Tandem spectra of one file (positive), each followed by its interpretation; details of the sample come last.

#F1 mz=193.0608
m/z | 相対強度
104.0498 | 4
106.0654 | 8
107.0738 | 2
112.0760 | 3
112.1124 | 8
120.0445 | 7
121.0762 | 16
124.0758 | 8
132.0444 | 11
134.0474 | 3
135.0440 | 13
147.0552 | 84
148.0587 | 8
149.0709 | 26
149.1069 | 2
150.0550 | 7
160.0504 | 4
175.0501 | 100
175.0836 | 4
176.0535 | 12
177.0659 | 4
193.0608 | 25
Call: Likely formula C9H8N2O3 ([M+H]+, ion C9H9N2O3+). (p = 0.97). tR 2.8 min.
Peak formulas, by exact mass: 193.0608 precursor; 175.0501 C9H7N2O2+ loss of H2O; 150.0550 C8H8NO2+ loss of HNCO; 149.0709 C8H9N2O+ loss of CO2; 147.0552 C8H7N2O+ loss of CH2O2; 135.0440 C8H7O2+ loss of CH2N2O; 132.0444 C8H6NO+ loss of CH3NO2; 121.0762 C7H9N2+ loss of C2O3; 120.0445 C7H6NO+ loss of C2H3NO2; 106.0654 C7H8N+ loss of C2HNO3

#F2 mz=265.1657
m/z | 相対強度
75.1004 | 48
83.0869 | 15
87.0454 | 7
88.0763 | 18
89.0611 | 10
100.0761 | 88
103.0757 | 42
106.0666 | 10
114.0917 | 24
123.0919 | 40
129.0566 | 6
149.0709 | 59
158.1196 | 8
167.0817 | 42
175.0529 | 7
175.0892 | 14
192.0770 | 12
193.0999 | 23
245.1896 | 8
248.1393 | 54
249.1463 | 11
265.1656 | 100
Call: Likely formula C13H20N4O2 ([M+H]+, ion C13H21N4O2+). (p = 0.85). tR 2.9 min.
Peak formulas, by exact mass: 265.1656 precursor; 248.1393 C13H18N3O2+ loss of NH3; 193.0999 C10H13N2O2+ loss of C3H8N2; 192.0770 C9H10N3O2+ loss of C4H11N; 167.0817 C8H11N2O2+ loss of C5H10N2; 158.1196 C8H16NO2+ loss of C5H5N3; 149.0709 C8H9N2O+ loss of C5H12N2O; 123.0919 C7H11N2+ loss of C6H10N2O2; 114.0917 C6H12NO+ loss of C7H9N3O; 106.0666 C7H8N+ loss of C6H13N3O2; 103.0757 C5H11O2+ loss of C8H10N4; 100.0761 C5H10NO+ loss of C8H11N3O; 88.0763 C4H10NO+ loss of C9H11N3O; 87.0454 C4H7O2+ loss of C9H14N4; 83.0869 C6H11+ loss of C7H10N4O2

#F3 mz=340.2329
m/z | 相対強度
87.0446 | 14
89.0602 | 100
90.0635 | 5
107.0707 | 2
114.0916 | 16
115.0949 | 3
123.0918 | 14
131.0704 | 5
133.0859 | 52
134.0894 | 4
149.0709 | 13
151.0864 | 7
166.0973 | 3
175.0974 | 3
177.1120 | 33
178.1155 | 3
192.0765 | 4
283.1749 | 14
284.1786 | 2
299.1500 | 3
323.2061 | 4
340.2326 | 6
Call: Likely formula C15H30O7 ([M+NH4]+, ion C15H34NO7+). Class: Organooxygen compounds. (p = 0.95). tR 2.9 min.
Chance of each structure for C15H30O7 [M+NH4]+: C=C(C)OCCOCCOCCOCCOCCOCCO (17%); CC=COCCOCCOCCOCCOCCOCCO (9%); CC1(C)OCCOCCOCCOCCOCCOCCO1 (in silico) (5%); not listed (69%)
Peak formulas, by exact mass: 340.2326 precursor; 283.1749 C12H27O7+ loss of C3H7N; 177.1120 C8H17O4+ loss of C7H17NO3; 133.0859 C6H13O3+; 131.0704 C6H11O3+; 89.0602 C4H9O2+; 87.0446 C4H7O2+

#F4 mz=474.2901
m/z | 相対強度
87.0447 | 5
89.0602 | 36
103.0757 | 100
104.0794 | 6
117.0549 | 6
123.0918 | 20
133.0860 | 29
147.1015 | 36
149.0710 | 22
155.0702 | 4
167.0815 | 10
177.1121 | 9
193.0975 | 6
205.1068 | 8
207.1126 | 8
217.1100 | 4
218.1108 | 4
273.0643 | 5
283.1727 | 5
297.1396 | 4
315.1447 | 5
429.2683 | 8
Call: Likely formula C20H40O11 ([M+NH4]+, ion C20H44NO11+). Class: Carboxylic acids and derivatives. (p = 0.91). tR 2.9 min.
Chance of each structure for C20H40O11 [M+NH4]+: COCCOCCOCCOCCOCCOCCOCCOCCOCCOC=O (38%); COCCOCCOCCOCCOCCOCCOCCOCCOCCC(=O)O (30%); not listed (32%)
Peak formulas, by exact mass: 429.2683 C19H41O10+ loss of CH3NO; 283.1727 C12H27O7+ loss of C8H17NO4; 205.1068 C9H17O5+; 177.1121 C8H17O4+; 147.1015 C7H15O3+; 133.0860 C6H13O3+; 117.0549 C5H9O3+; 103.0757 C5H11O2+; 89.0602 C4H9O2+; 87.0447 C4H7O2+

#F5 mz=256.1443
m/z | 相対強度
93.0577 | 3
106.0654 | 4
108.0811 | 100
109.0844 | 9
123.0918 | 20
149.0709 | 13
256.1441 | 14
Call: Likely formula C15H17N3O ([M+H]+, ion C15H18N3O+). Class: Benzene and substituted derivatives. (p = 0.99). tR 2.9 min.
Peak formulas, by exact mass: 256.1441 precursor; 149.0709 C8H9N2O+ loss of C7H9N; 123.0918 C7H11N2+ loss of C8H7NO; 108.0811 C7H10N+ loss of C8H8N2O; 106.0654 C7H8N+ loss of C8H10N2O

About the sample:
Species: Homo sapiens
Mass spectrometer: Q Exactive
Preparation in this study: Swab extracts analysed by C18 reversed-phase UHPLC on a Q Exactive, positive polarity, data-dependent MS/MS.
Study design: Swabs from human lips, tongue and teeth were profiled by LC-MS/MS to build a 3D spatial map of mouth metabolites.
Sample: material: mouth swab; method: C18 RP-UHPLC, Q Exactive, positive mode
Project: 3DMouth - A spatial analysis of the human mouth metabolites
